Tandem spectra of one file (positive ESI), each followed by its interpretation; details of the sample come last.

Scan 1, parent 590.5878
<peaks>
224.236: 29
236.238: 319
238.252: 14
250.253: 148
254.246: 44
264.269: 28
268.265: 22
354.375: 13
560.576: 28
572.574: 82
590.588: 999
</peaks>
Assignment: Composition C39H76NO2+; not identified further. Likely class: Sphingolipids. It comes off at 8.3 min.
Peaks: 224.236 = C15H30N+; 236.238 = C16H30N+; 238.252 = C16H32N+; 250.253 = C17H32N+; 264.269 = C18H34N+; 560.576 = C38H74NO+ (CH2O lost); 572.574 = C39H74NO+ (H2O lost); 590.588 = precursor

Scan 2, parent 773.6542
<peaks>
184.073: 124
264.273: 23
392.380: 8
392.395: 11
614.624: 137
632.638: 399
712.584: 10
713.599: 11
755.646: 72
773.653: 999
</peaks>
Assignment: Composition C44H90N2O6P+; not identified further. Likely class: Organic phosphoric acids and derivatives. It comes off at 8.3 min.
Peaks: 184.073 = C5H15NO4P+; 614.624 = C42H80NO+ (C2H10NO5P lost); 755.646 = C44H88N2O5P+ (H2O lost); 773.653 = precursor

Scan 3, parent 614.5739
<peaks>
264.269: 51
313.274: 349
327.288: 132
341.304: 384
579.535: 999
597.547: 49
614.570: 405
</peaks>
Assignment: Fragments are those of a diacylglycerol. Mass fits DG 34:0, C37H72O5, as [M+NH4]+. It comes off at 8.3 min.
Peaks: 264.269 = C18H34N+; 313.274 = C19H37O3+; 327.288 = C20H39O3+; 341.304 = C21H41O3+; 579.535 = C37H71O4+ (H2O + NH3 lost); 597.547 = C37H73O5+ (NH3 lost); 614.570 = precursor

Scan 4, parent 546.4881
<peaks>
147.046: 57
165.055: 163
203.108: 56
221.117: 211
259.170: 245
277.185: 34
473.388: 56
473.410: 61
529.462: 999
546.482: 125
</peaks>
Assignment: Composition C35H64NO3+; not identified further. It comes off at 8.4 min.
Peaks: 165.055 = C9H9O3+; 221.117 = C13H17O3+; 259.170 = C17H23O2+; 529.462 = C35H61O3+ (NH3 lost); 546.482 = precursor

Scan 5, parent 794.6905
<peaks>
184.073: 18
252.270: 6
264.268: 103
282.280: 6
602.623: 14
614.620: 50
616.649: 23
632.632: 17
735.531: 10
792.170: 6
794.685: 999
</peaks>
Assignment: Likely formula C48H93NO8 ([M+H-H2O]+, ion C48H92NO7+). It comes off at 8.4 min.
Peaks: 184.073 = C9H12O4+•; 264.268 = C18H34N+; 282.280 = C18H36NO+; 602.623 = C41H80NO+ (C7H12O6 lost); 614.620 = C42H80NO+ (C6H12O6 lost); 632.632 = C42H82NO2+ (C6H10O5 lost); 794.685 = precursor

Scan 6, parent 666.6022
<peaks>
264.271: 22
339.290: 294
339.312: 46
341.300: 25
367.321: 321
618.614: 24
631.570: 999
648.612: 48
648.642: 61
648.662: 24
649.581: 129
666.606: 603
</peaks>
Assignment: diacylglycerol; DG 18:1_20:1; C41H76O5; [M+NH4]+. It comes off at 8.5 min.
Peaks: 339.290 = C21H39O3+; 367.321 = C23H43O3+; 666.606 = precursor

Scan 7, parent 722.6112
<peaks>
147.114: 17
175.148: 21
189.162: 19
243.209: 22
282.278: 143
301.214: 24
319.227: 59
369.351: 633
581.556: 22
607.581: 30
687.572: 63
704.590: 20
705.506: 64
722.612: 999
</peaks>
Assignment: Composition C47H80NO4+; not identified further. Likely class: Steroids and steroid derivatives. It comes off at 8.6 min.
Peaks: 282.278 = C18H36NO+; 319.227 = C20H31O3+; 369.351 = C27H45+; 607.581 = C43H75O+ (C4H5NO3 lost); 687.572 = C47H75O3+ (H2O + NH3 lost); 722.612 = precursor

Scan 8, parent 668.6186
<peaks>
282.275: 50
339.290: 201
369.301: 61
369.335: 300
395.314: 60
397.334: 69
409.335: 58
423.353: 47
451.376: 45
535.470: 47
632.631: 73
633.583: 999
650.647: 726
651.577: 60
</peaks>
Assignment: diacylglycerol; DG 18:1_20:0; C41H78O5; [M+NH4]+. Chain lengths come from the fragments; sn-positions and double-bond positions are open. It comes off at 8.6 min.
Peaks: 339.290 = C21H39O3+; 369.301 = C22H41O4+; 369.335 = C23H45O3+; 633.583 = C41H77O4+ (H2O + NH3 lost)

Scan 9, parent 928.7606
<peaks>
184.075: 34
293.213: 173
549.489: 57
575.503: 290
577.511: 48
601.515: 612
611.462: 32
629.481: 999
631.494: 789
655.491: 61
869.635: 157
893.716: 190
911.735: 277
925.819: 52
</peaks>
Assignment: Composition C55H103NNaO8+; not identified further. This ion alone may not settle the call. It comes off at 8.8 min.
Peaks: 293.213 = C21H27N+•; 549.489 = C35H65O4+; 601.515 = C37H70NaO4+; 631.494 = C39H67O6+; 655.491 = C39H68NaO6+; 911.735 = C55H100NaO8+ (NH3 lost)

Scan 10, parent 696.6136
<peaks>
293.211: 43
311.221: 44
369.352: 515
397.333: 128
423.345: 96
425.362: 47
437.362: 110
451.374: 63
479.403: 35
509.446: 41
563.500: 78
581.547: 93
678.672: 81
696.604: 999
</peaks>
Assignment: triacylglycerol; TG 39:1; C42H78O6; [M+NH4]+. It comes off at 9.0 min.
Peaks: 293.211 = C18H29O3+; 311.221 = C18H31O4+; 369.352 = C27H45+; 397.333 = C24H45O4+; 423.345 = C26H47O4+; 425.362 = C26H49O4+; 437.362 = C27H49O4+; 581.547 = C37H73O4+ (C5H9NO2 lost)

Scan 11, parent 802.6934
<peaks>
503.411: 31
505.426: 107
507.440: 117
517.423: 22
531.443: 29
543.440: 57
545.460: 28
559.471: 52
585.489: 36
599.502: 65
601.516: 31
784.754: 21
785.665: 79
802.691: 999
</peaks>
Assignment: [M+NH4]+ of TG 47:4, C50H88O6 (rule-based lipid annotation). It comes off at 9.5 min.
Peaks: 503.411 = C32H55O4+; 505.426 = C32H57O4+; 507.440 = C32H59O4+; 517.423 = C33H57O4+; 531.443 = C34H59O4+; 543.440 = C35H59O4+; 559.471 = C36H63O4+; 585.489 = C38H65O4+; 599.502 = C39H67O4+; 601.516 = C39H69O4+; 785.665 = C50H89O6+ (NH3 lost); 802.691 = precursor

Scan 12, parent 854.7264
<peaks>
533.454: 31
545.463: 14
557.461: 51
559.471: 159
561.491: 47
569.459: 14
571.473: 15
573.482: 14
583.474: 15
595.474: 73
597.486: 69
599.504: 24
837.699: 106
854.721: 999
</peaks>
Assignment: Composition C54H96NO6+; not identified further. Likely class: Glycerolipids. It comes off at 9.7 min.
Peaks: 533.454 = C34H61O4+; 559.471 = C36H63O4+; 561.491 = C39H63NO+•; 569.459 = C37H61O4+; 571.473 = C37H63O4+; 583.474 = C38H63O4+; 595.474 = C39H63O4+; 597.486 = C39H65O4+; 599.504 = C39H67O4+; 837.699 = C54H93O6+ (NH3 lost); 854.721 = precursor

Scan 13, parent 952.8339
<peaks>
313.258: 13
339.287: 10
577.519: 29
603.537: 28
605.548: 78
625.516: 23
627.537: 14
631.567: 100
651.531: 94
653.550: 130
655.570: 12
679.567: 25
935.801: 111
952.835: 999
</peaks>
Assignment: Composition C61H110NO6+; not identified further. Likely class: Glycerolipids. It comes off at 10.6 min.
Peaks: 577.519 = C37H69O4+; 605.548 = C39H73O4+; 625.516 = C41H69O4+; 627.537 = C41H71O4+; 631.567 = C41H75O4+; 653.550 = C43H73O4+; 679.567 = C45H75O4+; 935.801 = C61H107O6+ (NH3 lost); 952.835 = precursor

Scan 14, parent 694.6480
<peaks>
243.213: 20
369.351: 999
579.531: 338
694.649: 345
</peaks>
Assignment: Lipid: CE 20:2 (C47H80O2, [M+NH4]+). It comes off at 11.1 min.
Peaks: 369.351 = C27H45+; 694.649 = precursor

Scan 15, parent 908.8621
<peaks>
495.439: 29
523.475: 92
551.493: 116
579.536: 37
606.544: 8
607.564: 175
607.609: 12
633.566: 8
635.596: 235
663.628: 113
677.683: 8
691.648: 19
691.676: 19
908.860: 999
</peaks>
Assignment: Composition C57H114NO6+; not identified further. Likely class: Glycerolipids. It comes off at 11.3 min.
Peaks: 495.439 = C31H59O4+; 579.536 = C37H71O4+; 607.564 = C39H75O4+; 635.596 = C41H79O4+; 663.628 = C43H83O4+; 908.860 = precursor

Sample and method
Organism: Homo sapiens
Material: plasma
Data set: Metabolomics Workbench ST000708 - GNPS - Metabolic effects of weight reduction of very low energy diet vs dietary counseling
